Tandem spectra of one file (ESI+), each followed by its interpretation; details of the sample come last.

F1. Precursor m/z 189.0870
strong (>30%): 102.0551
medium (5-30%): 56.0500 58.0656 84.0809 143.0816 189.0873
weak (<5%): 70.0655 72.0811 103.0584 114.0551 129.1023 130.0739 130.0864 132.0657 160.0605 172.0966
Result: Ion formula C7H13N2O4+; adduct and structure open. May be an in-source fragment. (p = 1.00). Observed at 0.3 min.
Peak formulas, by exact mass: 189.0873 C7H13N2O4+ precursor | 143.0816 C6H11N2O2+ (loss of CH2O2) | 102.0551 C4H8NO2+ (loss of C3H5NO2) | 84.0809 C5H10N+ | 72.0811 C4H10N+ | 58.0656 C3H8N+ | 56.0500 C3H6N+

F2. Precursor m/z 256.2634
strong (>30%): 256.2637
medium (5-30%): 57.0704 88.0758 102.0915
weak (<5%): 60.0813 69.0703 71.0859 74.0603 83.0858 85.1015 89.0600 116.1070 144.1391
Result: C16H33NO, seen as [M+H]+. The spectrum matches Palmitamide, CCCCCCCCCCCCCCCC(N)=O (MSI level 2). In shorthand, FA 16:0 amide. Chain isomers are possible. Observed at 5.3 min.
Peak formulas, by exact mass: 256.2637 C16H34NO+ precursor | 144.1391 C8H18NO+ | 116.1070 C6H14NO+ | 102.0915 C5H12NO+ | 88.0758 C4H10NO+ | 85.1015 C6H13+ | 83.0858 C6H11+ | 74.0603 C3H8NO+ | 71.0859 C5H11+ | 69.0703 C5H9+ | 57.0704 C4H9+

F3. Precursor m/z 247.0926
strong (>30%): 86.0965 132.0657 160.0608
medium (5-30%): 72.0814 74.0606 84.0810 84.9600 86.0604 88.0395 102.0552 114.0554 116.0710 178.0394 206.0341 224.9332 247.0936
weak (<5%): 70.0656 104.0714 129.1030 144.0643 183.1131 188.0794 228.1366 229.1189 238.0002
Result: Ion formula C9H15N2O6+; adduct and structure open. (p = 0.99). Observed at 0.4 min.
Ranked candidates: O=C(O)CN(CO)CCN(CC(=O)O)CC(=O)O as [M+H-H2O]+ (30%) | C=[N+](CCN(CC(=O)O)CC(=O)O)CC(=O)O as [M]+ (5%) | none of these (65%)
Peak formulas, by exact mass: 247.0936 C9H15N2O6+ precursor | 160.0608 C6H10NO4+ (loss of C3H5NO2) | 132.0657 C5H10NO3+ | 116.0710 C5H10NO2+ | 114.0554 C5H8NO2+ | 102.0552 C4H8NO2+ | 88.0395 C3H6NO2+ | 86.0965 C5H12N+ | 86.0604 C4H8NO+ | 84.0810 C5H10N+ | 74.0606 C3H8NO+ | 72.0814 C4H10N+ | 70.0656 C4H8N+

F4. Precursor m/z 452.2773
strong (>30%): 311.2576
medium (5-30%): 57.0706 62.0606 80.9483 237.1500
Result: lysophosphatidylethanolamine; LPE 16:1; C21H42NO7P; [M+H]+. Observed at 4.0 min.
Peak formulas, by exact mass: 311.2576 C19H35O3+ | 62.0606 C2H8NO+ | 57.0706 C4H9+

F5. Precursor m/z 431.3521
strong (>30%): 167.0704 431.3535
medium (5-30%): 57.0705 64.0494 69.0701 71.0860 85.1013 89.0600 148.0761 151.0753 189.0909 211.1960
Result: Ion formula probably C28H47O3+. (p = 0.73). Observed at 6.6 min.
Peak formulas, by exact mass: 431.3535 C28H47O3+ precursor | 189.0909 C12H13O2+ | 167.0704 C9H11O3+ | 151.0753 C9H11O2+ | 85.1013 C6H13+ | 71.0860 C5H11+ | 69.0701 C5H9+ | 57.0705 C4H9+

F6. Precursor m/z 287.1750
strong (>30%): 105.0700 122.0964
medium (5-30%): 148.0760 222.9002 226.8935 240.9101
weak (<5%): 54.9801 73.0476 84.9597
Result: Ion formula C17H23N2O2+; adduct and structure open. (p = 0.99). Observed at 1.8 min.
Peak formulas, by exact mass: 148.0760 C9H10NO+ | 122.0964 C8H12N+ | 105.0700 C8H9+

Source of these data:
Source given for the study: environmental samples
MS platform: Q Exactive
Preparation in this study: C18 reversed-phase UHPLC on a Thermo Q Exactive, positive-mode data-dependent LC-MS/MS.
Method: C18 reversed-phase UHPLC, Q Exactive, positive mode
Study: EMP 500 Metabolomics
Tags: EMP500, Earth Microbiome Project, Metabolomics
